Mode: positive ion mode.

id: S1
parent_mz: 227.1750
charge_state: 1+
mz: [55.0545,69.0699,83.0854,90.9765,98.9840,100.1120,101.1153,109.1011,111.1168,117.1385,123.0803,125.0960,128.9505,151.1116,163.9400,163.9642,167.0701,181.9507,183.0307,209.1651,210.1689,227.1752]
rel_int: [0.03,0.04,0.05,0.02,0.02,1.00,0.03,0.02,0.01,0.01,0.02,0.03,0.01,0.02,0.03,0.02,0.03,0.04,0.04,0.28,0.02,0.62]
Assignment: The ion is C12H23N2O2+. Estimated probability 1.00. RT = 97 s.
Peaks: 83.0854: C6H11+; 100.1120: C6H14N+; 209.1651: C12H21N2O+ (loss of H2O); 227.1752: precursor

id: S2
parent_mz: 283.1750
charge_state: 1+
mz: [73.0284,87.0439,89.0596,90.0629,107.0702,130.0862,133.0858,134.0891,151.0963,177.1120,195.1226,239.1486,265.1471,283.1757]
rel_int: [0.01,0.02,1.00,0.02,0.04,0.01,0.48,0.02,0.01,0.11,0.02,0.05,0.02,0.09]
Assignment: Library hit: Hexaethylene glycol; C12H26O7; [M+H]+; OCCOCCOCCOCCOCCOCCO. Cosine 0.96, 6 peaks. RT = 102 s.
Peaks: 87.0439: C4H7O2+; 89.0596: C4H9O2+ (piece *CCOCCO); 133.0858: C6H13O3+ (piece *CCOCCOCCO); 151.0963: C6H15O4+ (piece *OCCOCCOCCO); 177.1120: C8H17O4+ (piece *CCOCCOCCOCCO); 195.1226: C8H19O5+ (piece *OCCOCCOCCOCCO); 239.1486: C10H23O6+ (loss of C2H4O); 283.1757: precursor

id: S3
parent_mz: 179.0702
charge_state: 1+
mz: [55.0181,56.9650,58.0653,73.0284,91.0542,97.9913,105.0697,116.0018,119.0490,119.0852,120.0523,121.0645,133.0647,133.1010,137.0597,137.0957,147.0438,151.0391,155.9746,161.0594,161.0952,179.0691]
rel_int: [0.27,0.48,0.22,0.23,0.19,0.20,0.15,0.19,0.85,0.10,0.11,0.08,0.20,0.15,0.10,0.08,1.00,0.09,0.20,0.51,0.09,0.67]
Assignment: C10H11O3+; most likely C10H10O3 as [M+H]+. No structure assigned. Estimated probability 0.96. RT = 129 s.
Peaks: 55.0181: C3H3O+; 73.0284: C3H5O2+; 91.0542: C7H7+ (loss of C3H4O3); 105.0697: C8H9+ (loss of C2H2O3); 119.0490: C8H7O+ (loss of C2H4O2); 121.0645: C8H9O+ (loss of C2H2O2); 133.0647: C9H9O+ (loss of CH2O2); 137.0597: C8H9O2+ (loss of C2H2O); 147.0438: C9H7O2+ (loss of CH4O); 151.0391: C8H7O3+ (loss of C2H4); 161.0594: C10H9O2+ (loss of H2O); 179.0691: precursor
Chance of each structure for C10H10O3 [M+H]+: Coniferyl aldehyde, COc1cc(C=CC=O)ccc1O 16%; 3-(3-hydroxy-4-methoxyphenyl)prop-2-enal, COc1ccc(C=CC=O)cc1O 5%; Methyl 4-hydroxycinnamate, COC(=O)C=Cc1ccc(O)cc1 5%; not listed 74%

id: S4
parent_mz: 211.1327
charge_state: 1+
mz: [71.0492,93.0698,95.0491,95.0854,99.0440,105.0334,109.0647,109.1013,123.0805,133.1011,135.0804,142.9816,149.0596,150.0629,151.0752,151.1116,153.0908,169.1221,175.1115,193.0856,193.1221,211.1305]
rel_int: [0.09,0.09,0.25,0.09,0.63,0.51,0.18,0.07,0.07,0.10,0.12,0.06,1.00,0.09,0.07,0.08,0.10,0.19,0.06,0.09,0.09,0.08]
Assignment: The ion is C12H19O3+. Estimated probability 1.00. RT = 119 s.
Peaks: 71.0492: C4H7O+; 93.0698: C7H9+; 95.0491: C6H7O+; 95.0854: C7H11+; 99.0440: C5H7O2+; 105.0334: C7H5O+; 109.0647: C7H9O+; 109.1013: C8H13+; 123.0805: C8H11O+ (loss of C4H8O2); 133.1011: C10H13+ (loss of C2H6O3); 135.0804: C9H11O+ (loss of C3H8O2); 149.0596: C9H9O2+ (loss of C3H10O); 151.0752: C9H11O2+ (loss of C3H8O); 151.1116: C10H15O+ (loss of C2H4O2); 153.0908: C9H13O2+ (loss of C3H6O); 169.1221: C10H17O2+ (loss of C2H2O); 175.1115: C12H15O+ (loss of 2 H2O); 193.1221: C12H17O2+ (loss of H2O); 211.1305: precursor

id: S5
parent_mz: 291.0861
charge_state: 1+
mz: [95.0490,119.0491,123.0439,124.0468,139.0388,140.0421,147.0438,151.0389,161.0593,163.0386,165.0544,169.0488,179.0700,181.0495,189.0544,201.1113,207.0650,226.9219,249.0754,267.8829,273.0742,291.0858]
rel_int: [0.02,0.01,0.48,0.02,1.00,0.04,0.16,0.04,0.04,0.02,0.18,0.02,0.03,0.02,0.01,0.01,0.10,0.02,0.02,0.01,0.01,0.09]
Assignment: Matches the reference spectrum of epicatechin. Formula C15H14O6, ion [M+H]+, structure Oc1cc(O)c2c(c1)OC(c1ccc(O)c(O)c1)C(O)C2. Alternative with the same formula: 3`,4,4`,5,7-Pentahydroxyflavan (Oc1cc(O)c2c(c1)OC(c1ccc(O)c(O)c1)CC2O). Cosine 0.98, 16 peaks. RT = 104 s.
Peaks: 95.0490: C6H7O+; 119.0491: C8H7O+; 123.0439: C7H7O2+; 139.0388: C7H7O3+; 147.0438: C9H7O2+; 151.0389: C8H7O3+; 161.0593: C10H9O2+; 163.0386: C9H7O3+; 165.0544: C9H9O3+; 169.0488: C8H9O4+; 179.0700: C10H11O3+; 181.0495: C9H9O4+; 189.0544: C11H9O3+; 207.0650: C11H11O4+ (loss of C4H4O2); 249.0754: C13H13O5+ (loss of C2H2O); 291.0858: precursor

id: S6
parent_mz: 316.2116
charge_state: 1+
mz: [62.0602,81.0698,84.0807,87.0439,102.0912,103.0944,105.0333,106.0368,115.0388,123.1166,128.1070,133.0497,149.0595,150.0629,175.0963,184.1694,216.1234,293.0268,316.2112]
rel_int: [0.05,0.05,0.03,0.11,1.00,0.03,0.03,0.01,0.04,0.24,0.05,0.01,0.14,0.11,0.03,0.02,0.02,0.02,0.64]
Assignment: C16H30NO5+; most likely C16H29NO5 as [M+H]+. No structure assigned. Estimated probability 0.73. RT = 115 s.
Peaks: 62.0602: C2H8NO+; 81.0698: C6H9+; 87.0439: C4H7O2+; 102.0912: C5H12NO+; 123.1166: C9H15+; 128.1070: C7H14NO+; 149.0595: C9H9O2+; 316.2112: precursor
Chance of each structure for C16H29NO5 [M+H]+: COC(=O)CCC(=O)OCCN1C(C)(C)CC(O)CC1(C)C 22%; CC1(C)CC(OC(=O)CCCC(=O)O)CC(C)(C)N1CCO (in silico) 9%; C=C(CC(=O)OC)OOCCN1C(C)(C)CC(O)CC1(C)C 6%; not listed 63%

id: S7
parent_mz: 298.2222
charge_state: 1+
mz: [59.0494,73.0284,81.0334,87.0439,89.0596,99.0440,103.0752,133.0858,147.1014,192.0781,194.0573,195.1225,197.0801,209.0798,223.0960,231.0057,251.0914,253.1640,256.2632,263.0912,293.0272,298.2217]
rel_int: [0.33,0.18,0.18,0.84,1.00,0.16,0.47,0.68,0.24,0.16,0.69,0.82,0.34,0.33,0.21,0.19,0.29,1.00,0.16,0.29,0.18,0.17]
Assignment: C13H32NO6+; most likely C13H28O6 as [M+NH4]+. No structure assigned. Estimated probability 0.92. RT = 121 s.
Peaks: 59.0494: C3H7O+; 73.0284: C3H5O2+; 81.0334: C5H5O+; 87.0439: C4H7O2+; 89.0596: C4H9O2+; 99.0440: C5H7O2+; 103.0752: C5H11O2+; 133.0858: C6H13O3+; 147.1014: C7H15O3+; 195.1225: C8H19O5+; 253.1640: C11H25O6+ (loss of C2H7N); 298.2217: precursor

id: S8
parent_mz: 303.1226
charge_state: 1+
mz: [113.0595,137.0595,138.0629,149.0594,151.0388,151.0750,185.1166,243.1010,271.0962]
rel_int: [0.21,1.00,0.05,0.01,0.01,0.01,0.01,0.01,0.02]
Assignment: C17H19O5+; most likely C17H18O5 as [M+H]+. No structure assigned. Estimated probability 0.93. RT = 109 s.
Peaks: 113.0595: C6H9O2+; 137.0595: C8H9O2+

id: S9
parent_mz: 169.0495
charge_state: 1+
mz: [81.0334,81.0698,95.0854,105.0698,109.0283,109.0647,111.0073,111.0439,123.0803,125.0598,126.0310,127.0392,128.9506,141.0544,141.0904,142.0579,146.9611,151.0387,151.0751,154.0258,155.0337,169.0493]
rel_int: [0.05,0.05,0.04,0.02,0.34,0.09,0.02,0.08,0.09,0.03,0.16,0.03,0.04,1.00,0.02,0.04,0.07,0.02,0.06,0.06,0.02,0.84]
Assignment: C8H9O4+; most likely C8H8O4 as [M+H]+. No structure assigned. Estimated probability 0.82. RT = 100 s.
Peaks: 81.0334: C5H5O+ (loss of C3H4O3); 81.0698: C6H9+ (loss of C2O4); 109.0283: C6H5O2+ (loss of C2H4O2); 111.0439: C6H7O2+ (loss of C2H2O2); 126.0310: C6H6O3+•; 141.0544: C7H9O3+ (loss of CO); 169.0493: precursor
Chance of each structure for C8H8O4 [M+H]+: 2,6-Dimethoxyquinone, COC1=CC(=O)C=C(OC)C1=O 30%; 2,5-Dimethoxy-1,4-benzoquinone, COC1=CC(=O)C(OC)=CC1=O 17%; 4,5-dimethoxycyclohexa-3,5-diene-1,2-dione, COC1=CC(=O)C(=O)C=C1OC 9%; 3,5-dimethoxycyclohexa-3,5-diene-1,2-dione, COC1=CC(=O)C(=O)C(OC)=C1 5%; not listed 39%

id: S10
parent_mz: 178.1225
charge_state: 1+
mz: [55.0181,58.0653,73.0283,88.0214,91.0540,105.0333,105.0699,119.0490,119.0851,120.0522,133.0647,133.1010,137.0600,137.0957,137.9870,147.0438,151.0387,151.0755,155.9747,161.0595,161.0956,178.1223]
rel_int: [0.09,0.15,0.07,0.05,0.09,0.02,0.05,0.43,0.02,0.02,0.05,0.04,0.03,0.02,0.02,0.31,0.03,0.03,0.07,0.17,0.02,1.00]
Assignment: The ion is C11H16NO+. Estimated probability 0.94. RT = 120 s.
Peaks: 55.0181: C3H3O+; 58.0653: C3H8N+; 91.0540: C7H7+ (loss of C4H9NO); 105.0333: C7H5O+ (loss of C4H11N); 105.0699: C8H9+ (loss of C3H7NO); 119.0490: C8H7O+ (loss of C3H9N); 119.0851: C9H11+ (loss of C2H5NO); 133.0647: C9H9O+ (loss of C2H7N); 133.1010: C10H13+ (loss of CH3NO); 137.0957: C9H13O+ (loss of C2H3N); 161.0956: C11H13O+ (loss of NH3); 178.1223: precursor
Chance of each structure for C11H16NO [M]+: trimethyl(phenacyl)azanium, C[N+](C)(C)CC(=O)c1ccccc1 33%; not listed 67%

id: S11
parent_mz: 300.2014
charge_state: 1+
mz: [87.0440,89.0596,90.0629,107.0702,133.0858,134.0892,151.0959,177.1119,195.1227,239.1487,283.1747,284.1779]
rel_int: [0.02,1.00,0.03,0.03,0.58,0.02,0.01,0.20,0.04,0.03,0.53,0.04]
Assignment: [M+NH4]+ of C12H26O7: Hexaethylene glycol, OCCOCCOCCOCCOCCOCCO. Estimated probability 0.95. RT = 91 s.
Peaks: 89.0596: C4H9O2+ (piece *CCOCCO); 133.0858: C6H13O3+ (piece *CCOCCOCCO); 283.1747: C12H27O7+ (loss of NH3)
Chance of each structure for C12H26O7 [M+NH4]+: Hexaethylene glycol, OCCOCCOCCOCCOCCOCCO 95%; not listed 5%

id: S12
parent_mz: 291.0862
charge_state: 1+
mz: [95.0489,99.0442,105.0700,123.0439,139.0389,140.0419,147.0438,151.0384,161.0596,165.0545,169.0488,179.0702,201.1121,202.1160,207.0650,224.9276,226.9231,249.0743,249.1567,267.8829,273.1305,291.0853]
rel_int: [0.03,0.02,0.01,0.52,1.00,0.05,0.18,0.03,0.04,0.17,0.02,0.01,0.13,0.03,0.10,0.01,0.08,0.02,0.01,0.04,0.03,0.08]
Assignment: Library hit: epicatechin; C15H14O6; [M+H]+; Oc1cc(O)c2c(c1)OC(c1ccc(O)c(O)c1)C(O)C2. Ambiguous: 3`,4,4`,5,7-Pentahydroxyflavan (Oc1cc(O)c2c(c1)OC(c1ccc(O)c(O)c1)CC2O) fits too. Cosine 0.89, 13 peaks. RT = 115 s.
Peaks: 95.0489: C6H7O+; 123.0439: C7H7O2+; 139.0389: C7H7O3+; 147.0438: C9H7O2+; 151.0384: C8H7O3+; 161.0596: C10H9O2+; 165.0545: C9H9O3+; 169.0488: C8H9O4+; 179.0702: C10H11O3+; 207.0650: C11H11O4+ (loss of C4H4O2); 291.0853: precursor

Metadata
Source given for the study: built environment
Acquired on: Q Exactive
Method: C18 positive ESI Q Exactive Plus
Material: cloth surface swab
Setting: research building
Surface location: floor_lab
Extract: 50% ethanol
Study: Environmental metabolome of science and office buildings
